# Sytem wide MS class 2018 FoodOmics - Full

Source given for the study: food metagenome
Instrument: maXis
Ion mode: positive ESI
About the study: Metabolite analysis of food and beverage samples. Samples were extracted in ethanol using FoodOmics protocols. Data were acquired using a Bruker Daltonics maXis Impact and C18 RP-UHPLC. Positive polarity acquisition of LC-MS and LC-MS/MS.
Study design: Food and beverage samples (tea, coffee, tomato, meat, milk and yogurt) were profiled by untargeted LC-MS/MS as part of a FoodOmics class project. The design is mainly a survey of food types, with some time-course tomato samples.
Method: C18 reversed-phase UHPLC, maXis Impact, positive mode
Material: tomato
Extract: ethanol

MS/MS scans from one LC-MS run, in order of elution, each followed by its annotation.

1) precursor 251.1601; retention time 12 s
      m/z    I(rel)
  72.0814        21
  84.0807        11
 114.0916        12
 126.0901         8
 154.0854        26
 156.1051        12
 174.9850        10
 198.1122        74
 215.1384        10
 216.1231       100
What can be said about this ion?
Ion C10H23N2O5+, likely [M+H]+ of C10H22N2O5; structure open.
Chance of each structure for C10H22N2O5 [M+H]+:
NCCCCNCC(=O)C(O)C(O)C(O)CO (in silico): 0.10
NCCCCNCC1(O)OCC(O)C(O)C1O (in silico): 0.06
NCCCCNC(C=O)C(O)C(O)C(O)CO (in silico): 0.04
not listed: 0.80
Peak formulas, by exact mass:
m/z 72.0814 C4H10N+
m/z 84.0807 C5H10N+
m/z 114.0916 C6H12NO+
m/z 154.0854 C8H12NO2+
m/z 198.1122 C10H16NO3+
m/z 215.1384 C10H19N2O3+
m/z 216.1231 C10H18NO4+

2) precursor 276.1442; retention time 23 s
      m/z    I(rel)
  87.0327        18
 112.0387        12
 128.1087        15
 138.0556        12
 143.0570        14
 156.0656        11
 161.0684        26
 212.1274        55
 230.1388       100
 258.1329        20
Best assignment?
Composition C12H22NO6+; not identified further. Class: Carboxylic acids and derivatives.
Peak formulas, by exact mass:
m/z 112.0387 C5H6NO2+
m/z 138.0556 C7H8NO2+
m/z 156.0656 C7H10NO3+
m/z 212.1274 C11H18NO3+
m/z 230.1388 C11H20NO4+
m/z 258.1329 C12H20NO5+

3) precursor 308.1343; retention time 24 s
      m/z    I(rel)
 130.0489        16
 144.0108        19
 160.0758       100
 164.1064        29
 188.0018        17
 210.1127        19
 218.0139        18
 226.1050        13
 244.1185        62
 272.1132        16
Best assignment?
Composition C12H22NO8+; not identified further.
Peak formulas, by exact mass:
m/z 130.0489 C5H8NO3+
m/z 160.0758 C10H10NO+
m/z 164.1064 C10H14NO+
m/z 210.1127 C11H16NO3+
m/z 244.1185 C11H18NO5+
m/z 272.1132 C12H18NO6+

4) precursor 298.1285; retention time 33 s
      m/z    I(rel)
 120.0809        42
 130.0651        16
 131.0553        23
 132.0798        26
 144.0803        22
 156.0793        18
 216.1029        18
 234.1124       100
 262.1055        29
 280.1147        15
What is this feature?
Ion C14H20NO6+, likely [M+H]+ of C14H19NO6; structure open. Class: Carboxylic acids and derivatives.
Chance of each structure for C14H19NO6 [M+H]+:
O=C(O)C(Cc1ccccc1)NCC1(O)OCC(O)C1O: 0.28
O=CC(NC(Cc1ccccc1)C(=O)O)C(O)C(O)CO (in silico): 0.05
O=C(O)C(Cc1ccccc1)N=CC(O)C(O)C(O)CO (in silico): 0.03
not listed: 0.64
Peak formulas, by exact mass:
m/z 120.0809 C8H10N+
m/z 130.0651 C9H8N+
m/z 132.0798 C9H10N+
m/z 144.0803 C10H10N+
m/z 216.1029 C13H14NO2+
m/z 234.1124 C13H16NO3+

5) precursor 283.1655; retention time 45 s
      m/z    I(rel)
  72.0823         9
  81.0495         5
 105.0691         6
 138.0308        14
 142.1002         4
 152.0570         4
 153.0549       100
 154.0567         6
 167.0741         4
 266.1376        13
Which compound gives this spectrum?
Ion C14H23N2O4+, likely [M+H]+ of C14H22N2O4; structure open. Class: Phenols.
Chance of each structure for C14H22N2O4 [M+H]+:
COc1c(O)ccc(CCC(=O)NCCCCN)c1O (in silico): 0.14
not listed: 0.86
Peak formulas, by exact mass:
m/z 105.0691 C8H9+
m/z 138.0308 C7H6O3+•
m/z 153.0549 C8H9O3+

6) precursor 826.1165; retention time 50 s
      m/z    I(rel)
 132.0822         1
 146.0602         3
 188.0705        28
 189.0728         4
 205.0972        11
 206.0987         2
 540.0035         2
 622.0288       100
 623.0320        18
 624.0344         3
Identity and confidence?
Not annotated.

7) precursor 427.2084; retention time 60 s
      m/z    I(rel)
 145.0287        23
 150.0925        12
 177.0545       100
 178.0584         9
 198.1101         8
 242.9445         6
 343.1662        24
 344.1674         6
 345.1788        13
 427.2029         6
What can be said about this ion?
Ion C20H31N2O8+, likely [M+H]+ of C20H30N2O8; structure open. Class: Cinnamic acids and derivatives.
Chance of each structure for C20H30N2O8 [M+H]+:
COc1cc(C=CC(=O)NCCCCNCC(=O)C(O)C(O)C(O)CO)ccc1O (in silico): 0.21
not listed: 0.79
Peak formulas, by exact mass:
m/z 145.0287 C9H5O2+
m/z 177.0545 C10H9O3+
m/z 343.1662 C19H23N2O4+
m/z 345.1788 C16H27NO7+•
m/z 427.2029 precursor

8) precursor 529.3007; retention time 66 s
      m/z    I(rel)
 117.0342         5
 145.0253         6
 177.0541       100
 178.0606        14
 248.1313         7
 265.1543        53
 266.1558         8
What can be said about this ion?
Composition C28H41N4O6+; not identified further. Class: Cinnamic acids and derivatives.
Peak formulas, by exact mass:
m/z 117.0342 C8H5O+
m/z 145.0253 C4H5N2O4+
m/z 177.0541 C10H9O3+
m/z 178.0606 C8H8N3O2+
m/z 265.1543 C14H21N2O3+

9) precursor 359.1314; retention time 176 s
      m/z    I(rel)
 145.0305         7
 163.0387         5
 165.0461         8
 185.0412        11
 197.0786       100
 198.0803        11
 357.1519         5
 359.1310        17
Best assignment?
Ion C14H24NaO9+, likely [M+Na]+ of C14H24O9; structure open.
Peak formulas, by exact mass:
m/z 163.0387 C9H7O3+
m/z 185.0412 C6H10NaO5+
m/z 197.0786 C8H14NaO4+
m/z 359.1310 precursor

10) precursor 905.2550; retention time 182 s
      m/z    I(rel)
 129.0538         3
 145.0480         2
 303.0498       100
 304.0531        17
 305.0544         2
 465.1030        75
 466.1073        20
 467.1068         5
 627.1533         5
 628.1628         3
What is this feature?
Ion C38H49O25+, likely [M+H]+ of C38H48O25; structure open. Class: Flavonoids.
Peak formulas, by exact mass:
m/z 303.0498 C15H11O7+
m/z 465.1030 C21H21O12+
m/z 627.1533 C27H31O17+

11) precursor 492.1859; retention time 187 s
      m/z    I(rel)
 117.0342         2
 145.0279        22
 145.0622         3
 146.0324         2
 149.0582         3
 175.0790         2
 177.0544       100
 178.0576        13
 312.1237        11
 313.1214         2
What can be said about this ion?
Ion C24H30NO10+, likely [M+H]+ of C24H29NO10; structure open.
Peak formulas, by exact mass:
m/z 145.0279 C9H5O2+
m/z 177.0544 C10H9O3+
m/z 312.1237 C18H18NO4+

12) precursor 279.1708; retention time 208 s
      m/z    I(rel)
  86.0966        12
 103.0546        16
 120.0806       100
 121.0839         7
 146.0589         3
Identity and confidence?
H-Ile-Phe, CCC(C)C(N)C(=O)NC(Cc1ccccc1)C(=O)O or a close isomer (C15H22N2O3, [M+H]+). Class: Carboxylic acids and derivatives.
Chance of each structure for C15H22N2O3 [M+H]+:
H-Phe-Leu-OH, CC(C)CC(NC(=O)C(N)Cc1ccccc1)C(=O)O: 0.13
H-Ile-Phe, CCC(C)C(N)C(=O)NC(Cc1ccccc1)C(=O)O: 0.04
Phenylalanylisoleucine, CCC(C)C(NC(=O)C(N)Cc1ccccc1)C(=O)O: 0.04
not listed: 0.79
Peak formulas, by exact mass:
m/z 86.0966 C5H12N+
m/z 103.0546 C8H7+
m/z 120.0806 C8H10N+

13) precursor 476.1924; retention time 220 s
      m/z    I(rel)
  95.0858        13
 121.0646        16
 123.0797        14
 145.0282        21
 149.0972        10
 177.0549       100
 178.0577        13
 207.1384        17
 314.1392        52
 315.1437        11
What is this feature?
Ion C24H30NO9+, likely [M+H]+ of C24H29NO9; structure open. Class: Organooxygen compounds.
Chance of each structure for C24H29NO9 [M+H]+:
COc1cc(C=CC(=O)NCCc2ccc(O)cc2)ccc1OC1OC(CO)C(O)C(O)C1O: 0.47
N-feruloyl tyramine-4-O-glucoside, COc1cc(C=CC(=O)NCCc2ccc(OC3OC(CO)C(O)C(O)C3O)cc2)ccc1O: 0.30
not listed: 0.23
Peak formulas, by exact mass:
m/z 95.0858 C7H11+
m/z 121.0646 C8H9O+
m/z 123.0797 C8H11O+
m/z 145.0282 C9H5O2+
m/z 177.0549 C10H9O3+
m/z 207.1384 C13H19O2+
m/z 314.1392 C18H20NO4+

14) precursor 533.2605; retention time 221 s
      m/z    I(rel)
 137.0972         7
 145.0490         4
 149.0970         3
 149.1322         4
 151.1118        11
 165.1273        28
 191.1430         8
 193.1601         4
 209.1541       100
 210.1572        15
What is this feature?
Composition C25H41O12+; not identified further. Class: Fatty Acyls.
Peak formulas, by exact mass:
m/z 145.0490 C6H9O4+
m/z 149.1322 C11H17+
m/z 151.1118 C10H15O+
m/z 165.1273 C11H17O+
m/z 191.1430 C13H19O+
m/z 209.1541 C13H21O2+

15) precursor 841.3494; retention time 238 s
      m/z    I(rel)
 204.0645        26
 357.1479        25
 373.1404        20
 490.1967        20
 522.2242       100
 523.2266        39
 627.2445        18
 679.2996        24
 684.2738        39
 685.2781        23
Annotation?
Ion C41H53N4O15+, likely [M+H]+ of C41H52N4O15; structure open. Class: Tetrapyrroles and derivatives.
Chance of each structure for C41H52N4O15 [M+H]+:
COC(=O)C1C(=O)c2c([nH]c(Cc3[nH]c(C=O)c(C)c3CCOC3OC(CO)C(O)C(O)C3O)c2C)C1c1[nH]c(CC2NC(=O)C(C(O)CO)=C2C)c(C)c1CCC(=O)O: 0.50
COC(=O)C1C(=O)c2c([nH]c(Cc3[nH]c(C=O)c(C)c3CCO)c2C)C1c1[nH]c(CC2NC(=O)C(C(O)CO)=C2C)c(C)c1CCC(=O)OC1OC(CO)C(O)C(O)C1O (in silico): 0.03
not listed: 0.47
Peak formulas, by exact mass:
m/z 204.0645 C9H8N4O2+•
m/z 357.1479 C24H21O3+
m/z 373.1404 C19H21N2O6+
m/z 490.1967 C27H28N3O6+
m/z 522.2242 C28H32N3O7+
m/z 627.2445 C33H39O12+
m/z 685.2781 C38H41N2O10+

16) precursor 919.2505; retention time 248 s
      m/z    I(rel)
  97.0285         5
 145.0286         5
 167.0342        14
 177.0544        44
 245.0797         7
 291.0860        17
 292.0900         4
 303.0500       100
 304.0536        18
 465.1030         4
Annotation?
Composition C42H47O23+; not identified further. Class: Flavonoids.
Peak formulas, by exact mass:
m/z 97.0285 C5H5O2+
m/z 145.0286 C9H5O2+
m/z 167.0342 C8H7O4+
m/z 177.0544 C10H9O3+
m/z 291.0860 C15H15O6+
m/z 303.0500 C15H11O7+

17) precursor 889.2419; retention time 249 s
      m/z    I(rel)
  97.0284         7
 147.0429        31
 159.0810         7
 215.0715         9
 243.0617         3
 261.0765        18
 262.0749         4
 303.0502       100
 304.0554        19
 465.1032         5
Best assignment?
Composition C41H45O22+; not identified further. Class: Flavonoids.
Peak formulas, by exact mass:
m/z 97.0284 C5H5O2+
m/z 159.0810 C11H11O+
m/z 261.0765 C14H13O5+
m/z 303.0502 C15H11O7+
m/z 465.1032 C21H21O12+

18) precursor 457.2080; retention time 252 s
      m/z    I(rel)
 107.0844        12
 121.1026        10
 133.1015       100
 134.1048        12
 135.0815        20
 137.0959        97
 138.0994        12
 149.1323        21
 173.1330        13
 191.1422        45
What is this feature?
Ion C22H33O10+, likely [M+H]+ of C22H32O10; structure open. Class: Fatty Acyls.
Chance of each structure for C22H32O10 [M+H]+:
CC1=CC(=O)CC(C)(C)C1C=CC(C)OC1OC(COC(=O)CC(=O)O)C(O)C(O)C1O (in silico): 0.19
not listed: 0.81
Peak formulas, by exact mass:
m/z 133.1015 C10H13+
m/z 137.0959 C9H13O+
m/z 149.1323 C11H17+
m/z 173.1330 C13H17+
m/z 191.1422 C13H19O+

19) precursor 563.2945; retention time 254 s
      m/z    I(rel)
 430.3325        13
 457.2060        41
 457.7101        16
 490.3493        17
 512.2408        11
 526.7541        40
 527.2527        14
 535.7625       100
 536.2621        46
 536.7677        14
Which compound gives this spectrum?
No annotation.

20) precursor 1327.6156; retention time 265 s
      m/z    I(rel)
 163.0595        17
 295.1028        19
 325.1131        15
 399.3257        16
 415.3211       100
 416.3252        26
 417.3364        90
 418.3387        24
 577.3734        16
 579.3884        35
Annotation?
Not annotated.
